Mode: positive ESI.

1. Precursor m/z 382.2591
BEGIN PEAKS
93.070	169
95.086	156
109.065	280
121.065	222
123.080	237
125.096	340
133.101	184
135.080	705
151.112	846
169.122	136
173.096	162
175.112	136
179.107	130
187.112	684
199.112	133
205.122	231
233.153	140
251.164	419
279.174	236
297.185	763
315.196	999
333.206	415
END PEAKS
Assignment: The ion is C21H36NO5+. tR 649 s.
Fragment ions: 93.070 C7H9+; 95.086 C7H11+; 109.065 C7H9O+; 121.065 C8H9O+; 125.096 C8H13O+; 151.112 C10H15O+; 169.122 C10H17O2+; 173.096 C12H13O+; 175.112 C12H15O+; 179.107 C11H15O2+; 187.112 C13H15O+; 199.112 C14H15O+; 205.122 C13H17O2+; 233.153 C15H21O2+; 251.164 C15H23O3+; 279.174 C20H23O+; 297.185 C20H25O2+ (CH11NO3 lost); 315.196 C20H27O3+ (CH9NO2 lost); 333.206 C20H29O4+ (CH7NO lost)

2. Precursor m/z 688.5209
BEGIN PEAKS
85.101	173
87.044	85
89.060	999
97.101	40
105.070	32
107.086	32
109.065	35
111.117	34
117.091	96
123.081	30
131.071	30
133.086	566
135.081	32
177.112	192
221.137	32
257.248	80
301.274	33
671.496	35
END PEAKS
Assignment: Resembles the [M+NH4]+ spectrum of Polidocanol (CCCCCCCCCCCCOCCOCCOCCOCCOCCOCCOCCOCCOCCO, m/z 600.4681); the precursor differs by +C4H8O2. So [M+NH4]+ of C34H70O12. Treat the relationship as a lead only. tR 650 s.
Fragment ions: 85.101 C6H13+; 87.044 C4H7O2+; 89.060 C4H9O2+; 97.101 C7H13+; 111.117 C8H15+; 117.091 C6H13O2+; 131.071 C6H11O3+; 177.112 C8H17O4+; 257.248 C16H33O2+; 301.274 C18H37O3+; 671.496 C34H71O12+ (NH3 lost)

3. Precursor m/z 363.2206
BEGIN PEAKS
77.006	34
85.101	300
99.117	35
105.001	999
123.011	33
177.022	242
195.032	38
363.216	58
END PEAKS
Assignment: C18H35O5S+; most likely C18H34O5S as [M+H]+. No structure assigned. Class: Carboxylic acids and derivatives. tR 628 s.
Candidates for C18H34O5S [M+H]+, with the chance of each: CCCCCCCCCCCCOC(=O)CCS(=O)CCC(=O)O (in silico): 0.12; other: 0.88
Fragment ions: 85.101 C6H13+; 105.001 C3H5O2S+; 177.022 C6H9O4S+

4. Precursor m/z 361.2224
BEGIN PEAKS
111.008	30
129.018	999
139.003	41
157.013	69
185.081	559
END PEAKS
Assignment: Putatively Tributyl citrate (C18H32O7, [M+H]+): CCCCOC(=O)CC(O)(CC(=O)OCCCC)C(=O)OCCCC. Compound class: Organic acids and derivatives > Carboxylic acids and derivatives. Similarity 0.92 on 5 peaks. tR 649 s.
Fragment ions: 111.008 C5H3O3+; 129.018 C5H5O4+; 157.013 C6H5O5+; 185.081 C9H13O4+

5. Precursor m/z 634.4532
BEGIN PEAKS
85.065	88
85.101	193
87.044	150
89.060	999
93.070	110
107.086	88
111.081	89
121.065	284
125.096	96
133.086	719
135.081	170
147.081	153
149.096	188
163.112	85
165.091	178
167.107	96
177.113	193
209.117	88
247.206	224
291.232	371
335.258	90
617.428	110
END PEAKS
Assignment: Tentative: Nonoxynol-9 (C33H60O10, [M+NH4]+), CCCCCCCCCc1ccc(OCCOCCOCCOCCOCCOCCOCCOCCOCCO)cc1, or a close isomer. Class: Phenol ethers. tR 641 s.
Fragment ions: 85.101 C6H13+; 87.044 C4H7O2+; 89.060 C4H9O2+; 93.070 C7H9+; 121.065 C8H9O+; 147.081 C10H11O+; 163.112 C11H15O+; 165.091 C10H13O2+; 177.113 C8H17O4+; 209.117 C12H17O3+; 247.206 C17H27O+; 291.232 C19H31O2+; 335.258 C21H35O3+; 617.428 C33H61O10+ (NH3 lost)

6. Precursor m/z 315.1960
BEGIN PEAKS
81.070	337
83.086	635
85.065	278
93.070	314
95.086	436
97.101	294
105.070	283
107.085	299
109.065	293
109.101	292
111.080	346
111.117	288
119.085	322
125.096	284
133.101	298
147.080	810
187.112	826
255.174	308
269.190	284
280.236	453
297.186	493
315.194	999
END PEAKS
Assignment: The ion is C20H27O3+. tR 633 s.
Fragment ions: 81.070 C6H9+; 83.086 C6H11+; 85.065 C5H9O+; 93.070 C7H9+; 95.086 C7H11+; 97.101 C7H13+; 105.070 C8H9+; 107.085 C8H11+; 109.065 C7H9O+; 109.101 C8H13+; 111.080 C7H11O+; 111.117 C8H15+; 119.085 C9H11+; 125.096 C8H13O+; 147.080 C10H11O+; 187.112 C13H15O+; 255.174 C18H23O+ (C2H4O2 lost); 269.190 C19H25O+ (CH2O2 lost); 315.194 C20H27O3+ (precursor)

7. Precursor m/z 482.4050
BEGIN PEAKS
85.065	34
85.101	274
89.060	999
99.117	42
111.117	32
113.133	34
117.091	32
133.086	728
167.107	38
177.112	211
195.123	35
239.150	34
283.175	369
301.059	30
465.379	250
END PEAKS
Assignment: C25H56NO7+; most likely C25H52O7 as [M+NH4]+. No structure assigned. Class: Organooxygen compounds. tR 656 s.
Candidates for C25H52O7 [M+NH4]+, with the chance of each: CCCCCCCCCCCCCOCCOCCOCCOCCOCCOCCO: 0.30; CC(C)CCCCCCCCCCOCCOCCOCCOCCOCCOCCO: 0.09; other: 0.61
Fragment ions: 85.101 C6H13+; 99.117 C7H15+; 283.175 C12H27O7+; 465.379 C25H53O7+ (NH3 lost)

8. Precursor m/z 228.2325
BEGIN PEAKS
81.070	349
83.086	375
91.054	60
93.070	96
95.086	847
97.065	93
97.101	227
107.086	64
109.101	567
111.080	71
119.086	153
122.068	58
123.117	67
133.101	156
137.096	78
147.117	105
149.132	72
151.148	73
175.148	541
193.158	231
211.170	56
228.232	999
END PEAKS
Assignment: The ion is C14H30NO+. tR 645 s.
Fragment ions: 81.070 C6H9+; 83.086 C6H11+; 93.070 C7H9+; 95.086 C7H11+; 97.065 C6H9O+; 97.101 C7H13+; 107.086 C8H11+; 109.101 C8H13+; 111.080 C7H11O+; 123.117 C9H15+; 151.148 C11H19+ (C3H11NO lost); 228.232 C14H30NO+ (precursor)

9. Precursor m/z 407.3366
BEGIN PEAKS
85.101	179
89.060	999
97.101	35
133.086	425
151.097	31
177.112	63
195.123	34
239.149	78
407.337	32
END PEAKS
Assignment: Neutral formula C22H46O6 ([M+H]+); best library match Laureth-5, SMILES CCCCCCCCCCCCOCCOCCOCCOCCOCCO. Chain isomers are possible. Class: Organic oxygen compounds > Organooxygen compounds. tR 655 s.
Fragment ions: 85.101 C6H13+; 97.101 C7H13+; 151.097 C6H15O4+; 195.123 C8H19O5+; 239.149 C10H23O6+; 407.337 C22H47O6+ (precursor)

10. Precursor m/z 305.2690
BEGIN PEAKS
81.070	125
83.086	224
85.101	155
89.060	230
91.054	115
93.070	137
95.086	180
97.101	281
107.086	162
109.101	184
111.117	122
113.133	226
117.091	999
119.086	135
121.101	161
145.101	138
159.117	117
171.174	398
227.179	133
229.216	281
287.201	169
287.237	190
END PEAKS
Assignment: C17H37O4+; most likely C17H36O4 as [M+H]+. No structure assigned. tR 638 s.
Fragment ions: 81.070 C6H9+; 83.086 C6H11+; 85.101 C6H13+; 91.054 C7H7+; 93.070 C7H9+; 95.086 C7H11+; 97.101 C7H13+; 107.086 C8H11+; 109.101 C8H13+; 111.117 C8H15+; 113.133 C8H17+; 117.091 C6H13O2+; 119.086 C9H11+; 171.174 C11H23O+; 229.216 C14H29O2+ (C3H8O2 lost)

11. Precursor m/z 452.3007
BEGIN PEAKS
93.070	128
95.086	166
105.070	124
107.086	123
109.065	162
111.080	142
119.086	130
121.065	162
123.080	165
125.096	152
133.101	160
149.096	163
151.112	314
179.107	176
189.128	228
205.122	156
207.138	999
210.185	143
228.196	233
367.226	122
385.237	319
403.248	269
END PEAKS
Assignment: The ion is C25H42NO6+. tR 628 s.
Fragment ions: 93.070 C7H9+; 95.086 C7H11+; 105.070 C8H9+; 107.086 C8H11+; 109.065 C7H9O+; 111.080 C7H11O+; 119.086 C9H11+; 121.065 C8H9O+; 125.096 C8H13O+; 151.112 C10H15O+; 179.107 C11H15O2+; 189.128 C13H17O+; 205.122 C13H17O2+; 207.138 C13H19O2+; 210.185 C13H24NO+; 228.196 C13H26NO2+; 367.226 C24H31O3+ (CH11NO3 lost); 385.237 C24H33O4+ (CH9NO2 lost); 403.248 C24H35O5+ (CH7NO lost)

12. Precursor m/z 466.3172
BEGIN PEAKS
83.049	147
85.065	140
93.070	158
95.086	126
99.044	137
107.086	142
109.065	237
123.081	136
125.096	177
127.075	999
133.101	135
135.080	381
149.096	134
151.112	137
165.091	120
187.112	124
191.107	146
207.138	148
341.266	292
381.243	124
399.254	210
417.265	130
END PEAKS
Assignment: C26H44NO6+; most likely C26H40O6 as [M+NH4]+. No structure assigned. tR 630 s.
Fragment ions: 83.049 C5H7O+; 85.065 C5H9O+; 93.070 C7H9+; 95.086 C7H11+; 99.044 C5H7O2+; 107.086 C8H11+; 109.065 C7H9O+; 125.096 C8H13O+; 127.075 C7H11O2+; 151.112 C10H15O+; 165.091 C10H13O2+; 187.112 C13H15O+; 191.107 C12H15O2+; 207.138 C13H19O2+; 381.243 C25H33O3+ (CH11NO3 lost); 399.254 C25H35O4+ (CH9NO2 lost); 417.265 C25H37O5+ (CH7NO lost)

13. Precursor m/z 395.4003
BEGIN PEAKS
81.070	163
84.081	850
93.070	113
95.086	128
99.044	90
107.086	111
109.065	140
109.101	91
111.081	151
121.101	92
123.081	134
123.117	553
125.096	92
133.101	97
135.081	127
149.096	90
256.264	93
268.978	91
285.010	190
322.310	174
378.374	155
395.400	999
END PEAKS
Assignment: Ion formula probably C25H51N2O+. tR 629 s.
Candidates for C25H50N2O [M+H]+, with the chance of each: N-(2,2,6,6-tetramethylpiperidin-4-yl)hexadecanamide, CCCCCCCCCCCCCCCC(=O)NC1CC(C)(C)NC(C)(C)C1: 0.10; CCC(C)(CC)CC(C)(C(=O)NC1CC(C)(C)NC(C)(C)C1)C(C)(CC)CC: 0.04; other: 0.86
Fragment ions: 81.070 C6H9+; 84.081 C5H10N+; 93.070 C7H9+; 95.086 C7H11+; 107.086 C8H11+; 109.065 C7H9O+; 109.101 C8H13+; 111.081 C7H11O+; 123.117 C9H15+; 125.096 C8H13O+; 256.264 C16H34NO+; 322.310 C21H40NO+ (C4H11N lost); 378.374 C25H48NO+ (NH3 lost); 395.400 C25H51N2O+ (precursor)

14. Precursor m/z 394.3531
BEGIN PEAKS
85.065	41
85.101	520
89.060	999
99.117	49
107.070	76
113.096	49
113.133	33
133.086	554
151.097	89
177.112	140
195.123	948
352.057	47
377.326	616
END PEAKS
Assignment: C21H48NO5+; most likely C21H44O5 as [M+NH4]+. No structure assigned. Class: Organooxygen compounds. tR 653 s.
Candidates for C21H44O5 [M+NH4]+, with the chance of each: 2-[2-[2-(2-tridecoxyethoxy)ethoxy]ethoxy]ethanol, CCCCCCCCCCCCCOCCOCCOCCOCCO: 0.39; 2-[2-[2-[2-(11-methyldodecoxy)ethoxy]ethoxy]ethoxy]ethanol, CC(C)CCCCCCCCCCOCCOCCOCCOCCO: 0.11; CCCCCCCCCC(C)CCOCCOCCOCCOCCO (in silico): 0.03; other: 0.47
Fragment ions: 85.065 C5H9O+; 85.101 C6H13+; 99.117 C7H15+; 107.070 C4H11O3+; 113.096 C7H13O+; 151.097 C6H15O4+; 195.123 C8H19O5+; 377.326 C21H45O5+ (NH3 lost)

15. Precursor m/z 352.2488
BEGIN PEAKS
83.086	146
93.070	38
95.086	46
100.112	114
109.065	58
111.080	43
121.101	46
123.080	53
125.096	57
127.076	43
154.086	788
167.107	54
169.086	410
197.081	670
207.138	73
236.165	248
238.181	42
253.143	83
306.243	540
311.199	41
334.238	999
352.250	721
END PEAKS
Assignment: The ion is C20H34NO4+. tR 628 s.
Fragment ions: 83.086 C6H11+; 95.086 C7H11+; 100.112 C6H14N+; 109.065 C7H9O+; 111.080 C7H11O+; 125.096 C8H13O+; 127.076 C7H11O2+; 154.086 C8H12NO2+; 167.107 C10H15O2+; 169.086 C9H13O3+; 197.081 C10H13O4+; 207.138 C13H19O2+; 236.165 C14H22NO2+; 238.181 C14H24NO2+; 253.143 C14H21O4+ (C6H13N lost); 306.243 C19H32NO2+ (CH2O2 lost); 334.238 C20H32NO3+ (H2O lost); 352.250 C20H34NO4+ (precursor)

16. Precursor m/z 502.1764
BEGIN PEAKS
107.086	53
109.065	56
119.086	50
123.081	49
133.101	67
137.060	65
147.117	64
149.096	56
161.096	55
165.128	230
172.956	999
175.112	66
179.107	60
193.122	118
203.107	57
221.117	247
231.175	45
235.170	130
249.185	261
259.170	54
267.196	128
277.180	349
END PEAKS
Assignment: C24H34Cl2NO6+; most likely C24H30Cl2O6 as [M+NH4]+. No structure assigned. Class: Prenol lipids. tR 635 s.
Fragment ions: 107.086 C8H11+; 109.065 C7H9O+; 119.086 C9H11+; 137.060 C8H9O2+; 147.117 C11H15+; 161.096 C11H13O+; 165.128 C11H17O+; 172.956 C7H3Cl2O+; 175.112 C12H15O+; 179.107 C11H15O2+; 193.122 C12H17O2+; 203.107 C13H15O2+; 221.117 C13H17O3+; 231.175 C16H23O+; 235.170 C15H23O2+; 249.185 C16H25O2+; 259.170 C17H23O2+; 267.196 C16H27O3+; 277.180 C17H25O3+

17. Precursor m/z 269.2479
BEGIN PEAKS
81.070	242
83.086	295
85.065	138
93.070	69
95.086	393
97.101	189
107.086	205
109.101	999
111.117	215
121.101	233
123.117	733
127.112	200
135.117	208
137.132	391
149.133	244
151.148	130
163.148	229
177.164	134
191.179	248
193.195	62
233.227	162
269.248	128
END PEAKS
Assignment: C17H33O2+; most likely C17H32O2 as [M+H]+. No structure assigned. tR 632 s.
Fragment ions: 81.070 C6H9+; 83.086 C6H11+; 85.065 C5H9O+; 93.070 C7H9+; 95.086 C7H11+; 97.101 C7H13+; 107.086 C8H11+; 109.101 C8H13+; 111.117 C8H15+; 123.117 C9H15+; 127.112 C8H15O+; 135.117 C10H15+; 137.132 C10H17+; 151.148 C11H19+; 191.179 C14H23+ (C3H10O2 lost); 193.195 C14H25+ (C3H8O2 lost); 233.227 C17H29+ (2 H2O lost); 269.248 C17H33O2+ (precursor)

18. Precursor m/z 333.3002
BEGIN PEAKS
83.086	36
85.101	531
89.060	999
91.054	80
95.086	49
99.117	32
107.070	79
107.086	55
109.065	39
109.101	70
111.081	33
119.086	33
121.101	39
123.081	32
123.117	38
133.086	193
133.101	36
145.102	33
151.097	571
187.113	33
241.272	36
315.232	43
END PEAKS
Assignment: The ion is C19H41O4+. Class: Organooxygen compounds. tR 654 s.
Fragment ions: 85.101 C6H13+; 91.054 C7H7+; 95.086 C7H11+; 107.070 C4H11O3+; 107.086 C8H11+; 109.101 C8H13+; 151.097 C6H15O4+

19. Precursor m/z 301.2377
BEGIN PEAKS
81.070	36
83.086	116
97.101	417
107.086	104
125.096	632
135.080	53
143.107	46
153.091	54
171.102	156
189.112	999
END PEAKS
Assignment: C17H33O4+; most likely C17H32O4 as [M+H]+. No structure assigned. Class: Fatty Acyls. tR 639 s.
Candidates for C17H32O4 [M+H]+, with the chance of each: Dibutyl nonanedioate, CCCCOC(=O)CCCCCCCC(=O)OCCCC: 0.09; bis(2-methylpropyl) nonanedioate, CC(C)COC(=O)CCCCCCCC(=O)OCC(C)C: 0.04; other: 0.87
Fragment ions: 83.086 C6H11+; 97.101 C7H13+; 107.086 C8H11+; 125.096 C8H13O+; 143.107 C8H15O2+; 153.091 C9H13O2+; 171.102 C9H15O3+; 189.112 C9H17O4+

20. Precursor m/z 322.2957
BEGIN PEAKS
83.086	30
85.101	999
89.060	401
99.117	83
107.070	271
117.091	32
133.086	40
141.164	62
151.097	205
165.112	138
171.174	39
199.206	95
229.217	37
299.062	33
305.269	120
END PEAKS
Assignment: C17H40NO4+; most likely C17H36O4 as [M+NH4]+. No structure assigned. Class: Organooxygen compounds. tR 639 s.
Candidates for C17H36O4 [M+NH4]+, with the chance of each: 2-[2-(2-undecoxyethoxy)ethoxy]ethanol, CCCCCCCCCCCOCCOCCOCCO: 0.20; other: 0.80
Fragment ions: 85.101 C6H13+; 99.117 C7H15+; 107.070 C4H11O3+; 141.164 C10H21+; 151.097 C6H15O4+; 165.112 C7H17O4+; 305.269 C17H37O4+ (NH3 lost)

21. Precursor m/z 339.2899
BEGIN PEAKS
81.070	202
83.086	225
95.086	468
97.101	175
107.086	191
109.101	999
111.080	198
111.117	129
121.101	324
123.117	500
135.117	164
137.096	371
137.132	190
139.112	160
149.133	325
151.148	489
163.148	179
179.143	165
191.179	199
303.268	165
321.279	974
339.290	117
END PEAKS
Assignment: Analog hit: FA 18:2 | [M+H]+ | delta +58.0419 | +C3H6O. So [M+H]+ of C21H38O3. The link is tentative. tR 647 s.
Fragment ions: 81.070 C6H9+; 83.086 C6H11+; 95.086 C7H11+; 97.101 C7H13+; 107.086 C8H11+; 109.101 C8H13+; 111.080 C7H11O+; 111.117 C8H15+; 123.117 C9H15+; 135.117 C10H15+; 137.096 C9H13O+; 137.132 C10H17+; 139.112 C9H15O+; 149.133 C11H17+; 151.148 C11H19+; 163.148 C12H19+; 179.143 C12H19O+; 303.268 C21H35O+ (2 H2O lost); 321.279 C21H37O2+ (H2O lost); 339.290 C21H39O3+ (precursor)

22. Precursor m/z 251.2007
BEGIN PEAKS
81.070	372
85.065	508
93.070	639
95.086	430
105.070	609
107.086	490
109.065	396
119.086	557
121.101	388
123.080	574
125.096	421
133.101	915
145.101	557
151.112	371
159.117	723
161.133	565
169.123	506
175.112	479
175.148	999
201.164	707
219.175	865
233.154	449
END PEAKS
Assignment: The ion is C16H27O2+. tR 633 s.
Fragment ions: 81.070 C6H9+; 85.065 C5H9O+; 93.070 C7H9+; 95.086 C7H11+; 105.070 C8H9+; 107.086 C8H11+; 109.065 C7H9O+; 119.086 C9H11+; 125.096 C8H13O+; 151.112 C10H15O+; 161.133 C12H17+ (C4H10O2 lost); 169.123 C10H17O2+ (C6H10 lost); 175.148 C13H19+ (C3H8O2 lost); 201.164 C15H21+ (CH6O2 lost); 219.175 C15H23O+ (CH4O lost)

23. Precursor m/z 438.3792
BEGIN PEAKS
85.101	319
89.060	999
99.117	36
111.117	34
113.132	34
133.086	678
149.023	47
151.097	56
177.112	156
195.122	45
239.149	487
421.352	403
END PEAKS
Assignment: C23H52NO6+; most likely C23H48O6 as [M+NH4]+. No structure assigned. Class: Organooxygen compounds. tR 654 s.
Candidates for C23H48O6 [M+NH4]+, with the chance of each: 2-[2-[2-[2-(2-tridecoxyethoxy)ethoxy]ethoxy]ethoxy]ethanol, CCCCCCCCCCCCCOCCOCCOCCOCCOCCO: 0.30; other: 0.70
Fragment ions: 85.101 C6H13+; 151.097 C6H15O4+; 195.122 C8H19O5+; 239.149 C10H23O6+; 421.352 C23H49O6+ (NH3 lost)

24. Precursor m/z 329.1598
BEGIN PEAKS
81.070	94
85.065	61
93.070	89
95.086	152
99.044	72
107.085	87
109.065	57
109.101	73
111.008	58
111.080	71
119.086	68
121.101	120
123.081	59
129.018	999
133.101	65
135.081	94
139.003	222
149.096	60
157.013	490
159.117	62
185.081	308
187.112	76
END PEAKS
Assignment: The ion is C16H25O7+. tR 650 s.
Fragment ions: 81.070 C6H9+; 85.065 C5H9O+; 93.070 C7H9+; 95.086 C7H11+; 99.044 C5H7O2+; 107.085 C8H11+; 109.065 C7H9O+; 109.101 C8H13+; 111.008 C5H3O3+; 111.080 C7H11O+; 119.086 C9H11+; 129.018 C5H5O4+; 157.013 C6H5O5+; 159.117 C12H15+; 185.081 C9H13O4+; 187.112 C13H15O+

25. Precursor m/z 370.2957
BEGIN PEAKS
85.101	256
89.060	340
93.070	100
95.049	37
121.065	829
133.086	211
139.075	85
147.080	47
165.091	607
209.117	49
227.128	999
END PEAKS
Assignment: C21H40NO4+; most likely C21H36O4 as [M+NH4]+. No structure assigned. Class: Phenol ethers. tR 644 s.
Candidates for C21H36O4 [M+NH4]+, with the chance of each: CCCCCCC(C)(C)c1ccc(OCCOCCOCCO)cc1: 0.29; other: 0.71
Fragment ions: 85.101 C6H13+; 93.070 C7H9+; 121.065 C8H9O+; 139.075 C8H11O2+; 147.080 C10H11O+; 165.091 C10H13O2+; 227.128 C12H19O4+

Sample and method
Source given for the study: environmental samples
Acquired on: Q Exactive
Preparation in this study: DOM solid-phase extracted on PPL cartridges, eluted with methanol; LC-MS on Q Exactive.
Setting: water depth 12 m
Extract: PPL solid-phase extraction, methanol
Material: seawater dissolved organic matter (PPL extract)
Data set: DOM - Patagonia Fjord
Repository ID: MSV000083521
